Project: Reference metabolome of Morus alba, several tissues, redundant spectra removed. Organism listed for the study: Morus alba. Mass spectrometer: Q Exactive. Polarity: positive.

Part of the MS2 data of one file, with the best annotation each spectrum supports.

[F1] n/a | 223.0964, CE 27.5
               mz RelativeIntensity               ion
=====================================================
          59.0500                 2
          65.0394                12           C5H5+
          67.0551                 2
          69.0707                 2
          79.0549                 2
          81.0706                 3
          93.0341                 9          C6H5O+
          93.0703                 2
          95.0496                 6          C6H7O+
          95.0861                 2
         105.0701                 2
         107.0861                 2
         111.0443                 5         C6H7O2+
         121.0287                12         C7H5O2+
         137.0596                 4
         149.0233                23 C8H5O3+ loss of C4H10O
         163.0394                 3
         163.1116                 3
         167.0340               100 C8H7O4+ loss of C4H8
         205.0860                18 C12H13O3+ loss of H2O
         223.0964                11 C12H15O4+ precursor
ID: C12H15O4+; most likely C12H14O4 as [M+H]+. No structure assigned. Confidence 0.96.
Possible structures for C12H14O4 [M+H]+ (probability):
0.16 3,4-dihydroxy-5-(3-methylbut-2-en-1-yl)benzoic acid, CC(C)=CCc1cc(C(=O)O)cc(O)c1O
0.03 CC1(C)CCc2c(O)ccc(C(=O)O)c2O1
0.81 none of these

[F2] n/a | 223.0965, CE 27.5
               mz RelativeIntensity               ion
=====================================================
          67.0550                16           C5H7+
          79.0549                17           C6H7+
          81.0342                18          C5H5O+
          81.0705                19           C6H9+
          91.0548                36           C7H7+
          93.0704                18           C7H9+
          95.0497                22          C6H7O+
          95.0860                17          C7H11+
         107.0860                12          C8H11+
         109.0651                12          C7H9O+
         109.1015                11          C8H13+
         117.0701                17           C9H9+
         119.0494                22          C8H7O+
         145.0648                13 C10H9O+ loss of C2H6O3
         149.0598                56 C9H9O2+ loss of C3H6O2
         151.0389                11 C8H7O3+ loss of C4H8O
         163.0753                17 C10H11O2+ loss of C2H4O2
         172.0519                13       C11H8O2+•
         177.0911                38 C11H13O2+ loss of CH2O2
         178.1314                18
         191.0702                31 C11H11O3+ loss of CH4O
         205.0860               100 C12H13O3+ loss of H2O
ID: C12H15O4+; most likely C12H14O4 as [M+H]+. No structure assigned. Confidence 0.90.

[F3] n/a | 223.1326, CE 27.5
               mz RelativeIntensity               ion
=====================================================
          55.0187                 2          C3H3O+
          55.0551                 7           C4H7+
          67.0550                 6           C5H7+
          69.0706                 6           C5H9+
          79.0549                 4           C6H7+
          81.0342                11          C5H5O+
          81.0706                 5           C6H9+
          83.0861                 3          C6H11+
          91.0546                 3           C7H7+
          93.0705                 3           C7H9+
          94.0419                 5         C6H6O+•
          95.0496                17          C6H7O+
          95.0860                 3          C7H11+
         105.0701                 2           C8H9+
         107.0494                 7          C7H7O+
         107.0857                 1          C8H11+
         109.0655                 2          C7H9O+
         117.0702                 2           C9H9+
         121.1011                 1          C9H13+
         131.0856                 1 C10H11+ loss of C3H8O3
         205.1211                 2
         223.1327               100 C13H19O3+ precursor
ID: The ion is C13H19O3+. Confidence 0.99.

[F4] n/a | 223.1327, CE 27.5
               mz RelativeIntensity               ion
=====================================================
          67.0551                25           C5H7+
          79.0550                38           C6H7+
          81.0706                42           C6H9+
          83.0498                31          C5H7O+
          91.0547                37           C7H7+
          93.0704                79           C7H9+
          95.0496                25          C6H7O+
          95.0860                42          C7H11+
         105.0703                29           C8H9+
         107.0859                67          C8H11+
         109.0653                26          C7H9O+
         119.0857                31          C9H11+
         121.0650                34          C8H9O+
         121.1013                34          C9H13+
         123.0805                27         C8H11O+
         135.1169                60 C10H15+ loss of C3H4O3
         163.1119                47 C11H15O+ loss of C2H4O2
         177.1276                65 C12H17O+ loss of CH2O2
         181.0862                44
         205.0857                25
         205.1222                36
         223.1324               100 C13H19O3+ precursor
ID: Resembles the [M+H]+ spectrum of Eremofortin B (CC(C)=C1CC2(C)C(=CC1=O)C1OC1C(O)C2C, m/z 249.1485); the precursor differs by -C2H2. Likely C13H18O3, observed as [M+H]+. Most simply C2H2 fewer, position undetermined. The link is tentative.

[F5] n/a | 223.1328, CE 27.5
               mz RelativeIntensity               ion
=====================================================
          53.0395                 1           C4H5+
          55.0187                 2          C3H3O+
          55.0551                 8           C4H7+
          65.0393                 1           C5H5+
          67.0551                 7           C5H7+
          69.0707                 7           C5H9+
          69.9483                 2
          79.0549                 4           C6H7+
          81.0342                14          C5H5O+
          81.0705                 5           C6H9+
          83.0862                 3          C6H11+
          91.0549                 3           C7H7+
          93.0705                 3           C7H9+
          94.0417                 6         C6H6O+•
          95.0497                14          C6H7O+
          95.0861                 2          C7H11+
         107.0496                 7          C7H7O+
         107.0859                 1          C8H11+
         109.0650                 1          C7H9O+
         117.0700                 1           C9H9+
         131.0856                 1 C10H11+ loss of C3H8O3
         223.1328               100 C13H19O3+ precursor
ID: The ion is C13H19O3+. Confidence 0.99.

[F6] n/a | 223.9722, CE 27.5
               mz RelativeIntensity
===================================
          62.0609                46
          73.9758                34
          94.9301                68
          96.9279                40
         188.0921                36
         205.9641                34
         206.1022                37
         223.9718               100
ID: Not annotated.

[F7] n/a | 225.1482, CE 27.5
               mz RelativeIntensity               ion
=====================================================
          67.0550                41           C5H7+
          69.0706                41           C5H9+
          71.0499                59          C4H7O+
          79.0550                43           C6H7+
          81.0704                68           C6H9+
          91.0547                43           C7H7+
          93.0704                68           C7H9+
          95.0861                81          C7H11+
          99.0445                92         C5H7O2+
         105.0702                79           C8H9+
         107.0859                92          C8H11+
         109.0652               100          C7H9O+
         119.0857                66          C9H11+
         121.1013                64          C9H13+
         123.0807                65         C8H11O+
         123.1167                36          C9H15+
         147.1167                46 C11H15+ loss of C2H6O3
         149.0961                68 C10H13O+ loss of C3H8O2
         163.1116                42 C11H15O+ loss of C2H6O2
         189.1270                36 C13H17O+ loss of 2 H2O
         207.1378                49 C13H19O2+ loss of H2O
         225.1474                48 C13H21O3+ precursor
ID: The ion is C13H21O3+. Confidence 1.00.

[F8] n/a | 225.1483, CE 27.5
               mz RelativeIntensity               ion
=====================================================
          55.0549                 8           C4H7+
          59.0499                 9
          67.0550                28           C5H7+
          71.0497                 8          C4H7O+
          81.0705                12           C6H9+
          83.0496                 9          C5H7O+
          85.0654                 9          C5H9O+
          93.0704                 9           C7H9+
          95.0860               100          C7H11+
          99.0444                 9         C5H7O2+
         105.0699                 8           C8H9+
         107.0857                11          C8H11+
         109.0651                12          C7H9O+
         119.0859                11          C9H11+
         121.1011                10          C9H13+
         123.0807                39         C8H11O+
         141.0905                 8 C8H13O2+ loss of C5H8O
         149.0959                14
         165.0910                 9 C10H13O2+ loss of C3H8O
         165.1276                 9 C11H17O+ loss of C2H4O2
         207.1381                14
         225.1485                 9 C13H21O3+ precursor
ID: Level 3: related to the [M+H]+ ion of Jasmonic acid, CCC=CCC1C(=O)CCC1CC(=O)O, with +CH2 (+14.0157 Da). Likely C13H20O3, observed as [M+H]+. The scaffold is a hypothesis.

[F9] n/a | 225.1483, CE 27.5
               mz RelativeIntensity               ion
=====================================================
          55.0551                43           C4H7+
          67.0550                41           C5H7+
          69.0706                30           C5H9+
          79.0549                48           C6H7+
          81.0341               100          C5H5O+
          81.0705                43           C6H9+
          83.0497                49          C5H7O+
          91.0548                35           C7H7+
          93.0704                41           C7H9+
          95.0495                26          C6H7O+
          95.0860                34          C7H11+
         105.0703                31           C8H9+
         107.0860                13          C8H11+
         119.0858                22          C9H11+
         121.0649                19          C8H9O+
         129.0700                12
         133.1012                17 C10H13+ loss of C3H8O3
         145.1014                12 C11H13+ loss of C2H8O3
         161.1325                14 C12H17+ loss of CH2O2 + H2O
         171.1168                22 C13H15+ loss of 3 H2O
         207.1379                56 C13H19O2+ loss of H2O
         225.1472                19 C13H21O3+ precursor
ID: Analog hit: FA 18:2;O3 | [M+H-2H2O]+ | delta -68.0626 | -C5H8. That gives C13H21O3+. Treat the relationship as a lead only.

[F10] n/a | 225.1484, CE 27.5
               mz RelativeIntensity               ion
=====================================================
          67.0550                 7           C5H7+
          79.0548                 6           C6H7+
          81.0705                23           C6H9+
          85.0290               100         C4H5O2+
          91.0547                 6           C7H7+
          93.0704                 6           C7H9+
          95.0497                 5          C6H7O+
          95.0861                 8          C7H11+
          99.0446                 6         C5H7O2+
         105.0702                 8           C8H9+
         107.0859                10          C8H11+
         109.1014                11          C8H13+
         119.0858                 9          C9H11+
         121.1013                14          C9H13+
         123.0808                 5         C8H11O+
         123.1170                72          C9H15+
         125.0600                 7         C7H9O2+
         147.1169                 5 C11H15+ loss of C2H6O3
         149.0963                10 C10H13O+ loss of C3H8O2
         189.1280                 8 C13H17O+ loss of 2 H2O
         207.1380                16 C13H19O2+ loss of H2O
         225.1482                 9 C13H21O3+ precursor
ID: The ion is C13H21O3+. Confidence 1.00.

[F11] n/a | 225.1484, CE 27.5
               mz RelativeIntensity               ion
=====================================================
          67.0550                35           C5H7+
          69.0342                27          C4H5O+
          81.0705                45           C6H9+
          91.0549                28           C7H7+
          93.0702                32           C7H9+
          95.0861                58          C7H11+
         105.0703                50           C8H9+
         107.0860                41          C8H11+
         109.0652                35          C7H9O+
         109.1015                25          C8H13+
         119.0857                42          C9H11+
         121.1013                42          C9H13+
         123.0805                56         C8H11O+
         133.1011                28 C10H13+ loss of C3H8O3
         137.0962                32 C9H13O+ loss of C4H8O2
         147.1167                35 C11H15+ loss of C2H6O3
         149.0962                68 C10H13O+ loss of C3H8O2
         161.1325                26 C12H17+ loss of CH2O2 + H2O
         181.1225                32
         189.1276                62 C13H17O+ loss of 2 H2O
         207.1378               100 C13H19O2+ loss of H2O
         225.1463                28 C13H21O3+ precursor
ID: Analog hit: FA 18:2;O3 | [M+H-2H2O]+ | delta -68.0626 | -C5H8. Ion formula C13H21O3+. The scaffold is a hypothesis.

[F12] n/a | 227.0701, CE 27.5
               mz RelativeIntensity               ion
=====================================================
          55.0551                 2
          67.0548                 1
          69.0706                 1
          79.0548                 1           C6H7+
          81.0704                 2
          91.0548                 1           C7H7+
          97.1017                 1
         100.1126                 1
         125.0960                 1
         128.0623                 7         C10H8+•
         129.0701                 2 C10H9+ loss of C4H2O3
         131.0490                 1 C9H7O+ loss of C5H4O2
         143.0856                 5 C11H11+ loss of C3O3
         152.0619                 1         C12H8+•
         153.0697                 2 C12H9+ loss of C2H2O3
         157.0643                 2 C11H9O+ loss of C3H2O2
         171.0806                 4 C12H11O+ loss of C2O2
         181.0646                 5 C13H9O+ loss of CH2O2
         184.0517                 3       C12H8O2+•
         185.0594                 2 C12H9O2+ loss of C2H2O
         199.0760                 3 C13H11O2+ loss of CO
         227.0702               100 C14H11O3+ precursor
ID: The ion is C14H11O3+. Confidence 1.00.

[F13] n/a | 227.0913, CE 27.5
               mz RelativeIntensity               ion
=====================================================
          55.0551                 4           C4H7+
          69.0707                 4           C5H9+
          70.0660                 4
          78.0470                 4
          79.0550                 4
          84.0451                 5
          91.0548                 7           C7H7+
          93.0704                 6           C7H9+
          95.0497                 7          C6H7O+
         103.0548                 8           C8H7+
         107.0498                 4          C7H7O+
         121.0652                12          C8H9O+
         123.0443                11         C7H7O2+
         124.0519                 3
         131.0494                 6 C9H7O+ loss of C2H8O4
         135.0442                 3
         137.0596                11 C8H9O2+ loss of C3H6O3
         149.0598                14 C9H9O2+ loss of C2H6O3
         163.0391                 6 C9H7O3+ loss of C2H8O2
         167.0704               100 C9H11O3+ loss of C2H4O2
         177.0547                25 C10H9O3+ loss of CH6O2
         209.0811                 5 C11H13O4+ loss of H2O
ID: C11H15O5+; most likely C11H14O5 as [M+H]+. No structure assigned. Confidence 0.94.

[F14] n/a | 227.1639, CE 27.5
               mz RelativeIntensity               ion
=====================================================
          55.0550                25           C4H7+
          69.0706                33           C5H9+
          71.0499                40          C4H7O+
          81.0705                39           C6H9+
          93.0704                50           C7H9+
          95.0497               100          C6H7O+
          95.0859                34          C7H11+
          97.0652                23          C6H9O+
          99.0809                38         C6H11O+
         100.1125                22
         107.0859                45          C8H11+
         121.1014                60          C9H13+
         123.1169                30          C9H15+
         125.0961                52         C8H13O+
         133.1013                41 C10H13+ loss of C3H10O3
         149.0960                28 C10H13O+ loss of C3H10O2
         149.1321                23 C11H17+ loss of C2H6O3
         151.1117                27 C10H15O+ loss of C3H8O2
         153.0907                34 C9H13O2+ loss of C4H10O
         167.1066                43 C10H15O2+ loss of C3H8O
         209.1527                29
         227.1633                50 C13H23O3+ precursor
ID: C13H23O3+; most likely C13H22O3 as [M+H]+. No structure assigned. Confidence 0.92.

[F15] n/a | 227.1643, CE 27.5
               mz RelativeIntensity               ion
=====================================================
          55.0186                 4          C3H3O+
          55.0551                23           C4H7+
          67.0550                 8           C5H7+
          69.0707                 3
          69.8802                 7
          79.0549                 8           C6H7+
          81.0707                13           C6H9+
          83.0499               100          C5H7O+
          83.0863                 5          C6H11+
          91.0546                 3
          93.0705                12           C7H9+
          95.0861                11          C7H11+
          97.1017                 4
         107.0860                11          C8H11+
         109.1016                 5          C8H13+
         111.0807                 5         C7H11O+
         121.1014                 9          C9H13+
         149.1325                 5 C11H17+ loss of C2H6O3
         163.1482                11 C12H19+ loss of CH2O2 + H2O
         173.1326                 4
         191.1435                 5 C13H19O+ loss of 2 H2O
         209.1537                 7 C13H21O2+ loss of H2O
ID: C13H23O3+; most likely C13H22O3 as [M+H]+. No structure assigned. Confidence 0.92.

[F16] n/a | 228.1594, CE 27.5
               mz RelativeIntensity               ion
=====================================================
          55.0550                 3
          56.9656                 5
          69.0706                 4           C5H9+
          70.0659                 5          C4H8N+
          79.0551                 4           C6H7+
          84.0814                 4         C5H10N+
          91.0550                 4           C7H7+
          93.0705                 4           C7H9+
          94.0657                 2
          96.0811                 5         C6H10N+
         136.1123                 2
         140.0705                13 C7H10NO2+ loss of C5H12O
         142.0862                 2
         150.1277                33 C10H16N+ loss of C2H6O3
         164.1436                 4 C11H18N+ loss of CH2O2 + H2O
         168.0744                 3
         168.1383                87 C10H18NO+ loss of C2H4O2
         174.0441                 3
         192.1378                 3
         204.0543                 3
         210.1488                71 C12H20NO2+ loss of H2O
         228.1593               100 C12H22NO3+ precursor
ID: C12H22NO3+; most likely C12H21NO3 as [M+H]+. No structure assigned. Confidence 0.96.

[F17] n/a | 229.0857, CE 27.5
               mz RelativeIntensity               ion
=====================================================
          55.0187                 9          C3H3O+
          55.0550                10           C4H7+
          57.0343                12          C3H5O+
          67.0550                65           C5H7+
          81.0705                15           C6H9+
          91.0548                56           C7H7+
          95.0860                10
         105.0339                 7          C7H5O+
         105.0703                 9           C8H9+
         109.1015                52
         117.0701                 7           C9H9+
         119.0856                10
         131.0855                11 C10H11+ loss of C4H2O3
         145.1011                11 C11H13+ loss of C3O3
         147.1167                 8
         151.0390                17 C8H7O3+ loss of C6H6
         159.1167                 9
         165.0701                10 C13H9+ loss of CH2O2 + H2O
         173.1174                11
         173.1328                 7
         211.0754               100 C14H11O2+ loss of H2O
         229.0866                 9 C14H13O3+ precursor
ID: C14H13O3+; most likely C14H12O3 as [M+H]+. No structure assigned. Likely class: Benzene and substituted derivatives. Confidence 0.97.
Possible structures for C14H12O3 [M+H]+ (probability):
0.38 5-benzyl-2-hydroxybenzoic acid, O=C(O)c1cc(Cc2ccccc2)ccc1O
0.62 none of these

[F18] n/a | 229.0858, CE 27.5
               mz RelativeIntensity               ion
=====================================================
          70.0660                16
          72.0815                 7
          79.0548                 9           C6H7+
          91.0548                55 C7H7+ benzyl/tropylium
          95.0496                10 C6H7O+ from *c1ccc(O)cc1
         107.0495               100          C7H7O+
         109.0288                 7 C6H5O2+ from *c1cc(O)cc(O)c1
         111.0445                 9 C6H7O2+ from *c1cc(O)cc(O)c1
         116.0707                 7
         119.0494                35 C8H7O+ from *C=Cc1ccc(O)cc1
         120.0572                13         C8H8O+•
         121.0287                 7         C7H5O2+
         123.0445                 7         C7H7O2+
         135.0441                56 C8H7O2+ from *C=Cc1cc(O)cc(O)c1
         141.0699                 9 C11H9+ loss of C3H4O3
         141.1022                 9
         145.0647                 9 C10H9O+ loss of C4H4O2
         153.0701                 7 C12H9+ loss of C2H4O3
         165.0700                22 C13H9+ loss of CH2O2 + H2O
         183.0801                14 C13H11O+ loss of CH2O2
         211.0754                12 C14H11O2+ loss of H2O
         229.0856                52 C14H13O3+ precursor
ID: Putatively Resveratrol (C14H12O3, [M+H]+): c1(O)cc(O)cc(C=Cc2ccc(O)cc2)c1

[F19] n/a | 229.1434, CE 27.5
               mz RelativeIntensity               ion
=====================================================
          55.0551                12           C4H7+
          57.0344                17          C3H5O+
          59.0500                 5          C3H7O+
          67.0551               100           C5H7+
          69.0706                 4
          71.0499                 4
          79.0550                 4
          81.0705                19           C6H9+
          83.0863                 8          C6H11+
          85.0654                 4
          91.0548                10           C7H7+
          93.0705                 6           C7H9+
          95.0861                 9          C7H11+
         105.0701                 5           C8H9+
         107.0862                 3
         109.1015                78          C8H13+
         119.0856                 9          C9H11+
         131.0858                 4 C10H11+ loss of C2H10O4
         145.1013                 4
         159.1169                 4
         173.1177                17 C9H17O3+ loss of C3H4O
         229.1422                15 C12H21O4+ precursor
ID: C12H21O4+; most likely C12H20O4 as [M+H]+. No structure assigned. Confidence 0.94.

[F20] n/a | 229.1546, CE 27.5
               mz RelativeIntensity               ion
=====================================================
          56.9655                 2
          57.0342                 2
          58.0659                 8          C3H8N+
          60.0816                 9         C3H10N+
          69.8977                 3
          70.0659                47          C4H8N+
          72.0814                 2         C4H10N+
          85.0289                 1
          96.0813                 3         C6H10N+
          97.0290                 2         C5H5O2+
          98.9754                 1
         101.0086                 2
         114.0552                 5        C5H8NO2+
         119.0191                 9
         124.0760                 4        C7H10NO+
         133.0346                 2
         137.0297                 3
         142.0862                36 C7H12NO2+ loss of C4H9NO
         148.0481                 2
         170.0814                 2
         187.0087                 2
         229.1545               100 C11H21N2O3+ precursor
ID: The ion is C11H21N2O3+. Likely class: Carboxylic acids and derivatives. Confidence 1.00.
Possible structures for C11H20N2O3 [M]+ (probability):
0.30 Tmap, CC(C(=O)N1CCCC1C(=O)[O-])[N+](C)(C)C
0.70 none of these
